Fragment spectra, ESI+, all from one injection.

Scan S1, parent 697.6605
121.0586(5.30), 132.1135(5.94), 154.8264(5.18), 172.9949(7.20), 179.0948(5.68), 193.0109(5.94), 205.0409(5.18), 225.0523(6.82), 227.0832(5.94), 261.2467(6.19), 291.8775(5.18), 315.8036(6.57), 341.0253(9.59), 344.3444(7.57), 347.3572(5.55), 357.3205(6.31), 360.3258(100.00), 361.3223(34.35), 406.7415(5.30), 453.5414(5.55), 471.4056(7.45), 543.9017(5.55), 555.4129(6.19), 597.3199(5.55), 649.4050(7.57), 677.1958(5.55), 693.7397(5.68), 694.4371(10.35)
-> Ion formula C44H86N2NaO2+; adduct and structure open. Another ion of the same compound would help confirm this. Retention 8.2 min.
Peaks:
357.3205 = C22H42N2Na+
361.3223 = C23H41N2O+

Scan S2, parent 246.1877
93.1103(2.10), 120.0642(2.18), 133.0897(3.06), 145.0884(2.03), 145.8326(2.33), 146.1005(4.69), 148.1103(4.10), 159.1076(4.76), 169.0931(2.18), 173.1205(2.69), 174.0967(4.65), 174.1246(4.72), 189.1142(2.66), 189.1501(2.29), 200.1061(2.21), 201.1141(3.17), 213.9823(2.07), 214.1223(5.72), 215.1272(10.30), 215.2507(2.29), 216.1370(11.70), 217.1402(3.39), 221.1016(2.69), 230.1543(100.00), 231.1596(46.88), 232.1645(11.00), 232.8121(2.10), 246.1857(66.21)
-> Ion C16H24NO+, likely [M+H]+ of C16H23NO; structure open. Retention 6.5 min.
Peaks:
148.1103 = C10H14N+
216.1370 = C14H18NO+
230.1543 = C15H20NO+
246.1857 = C16H24NO+ precursor
Chance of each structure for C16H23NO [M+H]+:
0.33 5,7-ditert-butyl-2-methyl-1,3-benzoxazole, Cc1nc2cc(C(C)(C)C)cc(C(C)(C)C)c2o1
0.04 6,8-ditert-butyl-2H-pyrano[2,3-c]pyridine, CC(C)(C)c1cc2c(c(C(C)(C)C)n1)OCC=C2
0.63 other

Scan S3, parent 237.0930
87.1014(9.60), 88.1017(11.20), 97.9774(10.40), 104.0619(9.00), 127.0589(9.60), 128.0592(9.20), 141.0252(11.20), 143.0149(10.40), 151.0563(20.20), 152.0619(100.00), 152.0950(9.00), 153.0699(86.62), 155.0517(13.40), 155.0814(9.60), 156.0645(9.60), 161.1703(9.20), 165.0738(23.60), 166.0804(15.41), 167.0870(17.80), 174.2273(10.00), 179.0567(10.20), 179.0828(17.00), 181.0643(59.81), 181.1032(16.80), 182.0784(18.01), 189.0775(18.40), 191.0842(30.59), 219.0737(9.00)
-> Ion formula C16H13O2+; adduct and structure open. Retention 4.8 min.
Peaks:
153.0699 = C12H9+
167.0870 = C13H11+
181.0643 = C13H9O+
191.0842 = C15H11+
Chance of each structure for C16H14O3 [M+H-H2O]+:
0.30 Fenbufen, O=C(O)CCC(=O)c1ccc(-c2ccccc2)cc1
0.70 other

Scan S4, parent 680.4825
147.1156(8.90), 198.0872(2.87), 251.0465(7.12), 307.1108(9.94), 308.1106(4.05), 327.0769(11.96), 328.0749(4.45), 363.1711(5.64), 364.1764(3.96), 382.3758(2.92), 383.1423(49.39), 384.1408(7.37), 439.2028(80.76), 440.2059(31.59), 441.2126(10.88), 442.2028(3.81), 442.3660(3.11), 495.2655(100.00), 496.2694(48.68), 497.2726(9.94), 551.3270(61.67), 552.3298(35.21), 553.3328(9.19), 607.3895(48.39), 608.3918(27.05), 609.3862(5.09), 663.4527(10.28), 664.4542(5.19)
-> Ion formula C42H67NO4P+; adduct and structure open. Likely class: Organic phosphoric acids and derivatives. Retention 7.7 min.
Peaks:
147.1156 = C11H15+
383.1423 = C22H24O4P+
439.2028 = C26H32O4P+
441.2126 = C26H34O4P+
495.2655 = C30H40O4P+
551.3270 = C34H48O4P+
607.3895 = C38H56O4P+
608.3918 = C37H55NO4P+
663.4527 = C42H64O4P+
664.4542 = C41H63NO4P+

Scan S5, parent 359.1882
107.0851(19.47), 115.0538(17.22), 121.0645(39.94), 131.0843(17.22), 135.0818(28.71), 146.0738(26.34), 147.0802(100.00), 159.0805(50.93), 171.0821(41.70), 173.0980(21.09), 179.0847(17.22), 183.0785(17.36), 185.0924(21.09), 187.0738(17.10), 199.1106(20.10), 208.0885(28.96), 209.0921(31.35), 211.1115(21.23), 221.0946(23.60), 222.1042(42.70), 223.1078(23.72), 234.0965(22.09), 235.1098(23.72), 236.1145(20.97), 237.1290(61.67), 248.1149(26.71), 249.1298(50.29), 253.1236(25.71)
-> Ion C21H27O5+, likely [M+H]+ of C21H26O5; structure open. Retention 4.0 min.
Peaks:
107.0851 = C8H11+
115.0538 = C9H7+
121.0645 = C8H9O+
131.0843 = C10H11+
135.0818 = C9H11O+
147.0802 = C10H11O+
159.0805 = C11H11O+
179.0847 = C14H11+
183.0785 = C13H11O+
187.0738 = C12H11O2+
199.1106 = C14H15O+
211.1115 = C15H15O+
237.1290 = C17H17O+
253.1236 = C17H17O2+
Chance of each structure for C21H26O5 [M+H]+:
0.11 prednisone, CC12C=CC(=O)C=C1CCC1C2C(=O)CC2(C)C1CCC2(O)C(=O)CO
0.89 other

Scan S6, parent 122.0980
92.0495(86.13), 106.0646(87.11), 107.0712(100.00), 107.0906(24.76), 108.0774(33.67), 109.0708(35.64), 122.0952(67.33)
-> Ion C8H12N+, likely [M+H]+ of C8H11N; structure open. Retention 9.2 min.
Peaks:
92.0495 = C6H6N+
106.0646 = C7H8N+
122.0952 = C8H12N+ precursor

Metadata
Instrument: maXis
Preparation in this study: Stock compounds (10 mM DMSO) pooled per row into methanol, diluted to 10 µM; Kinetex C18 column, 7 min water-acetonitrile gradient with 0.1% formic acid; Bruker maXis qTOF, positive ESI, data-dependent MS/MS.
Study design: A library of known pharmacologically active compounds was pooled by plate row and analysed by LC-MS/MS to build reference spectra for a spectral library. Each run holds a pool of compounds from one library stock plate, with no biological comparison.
Run type: standard
Extract: methanol
Dose: 10 µM
Title: NIH Pharmacologically Active Library
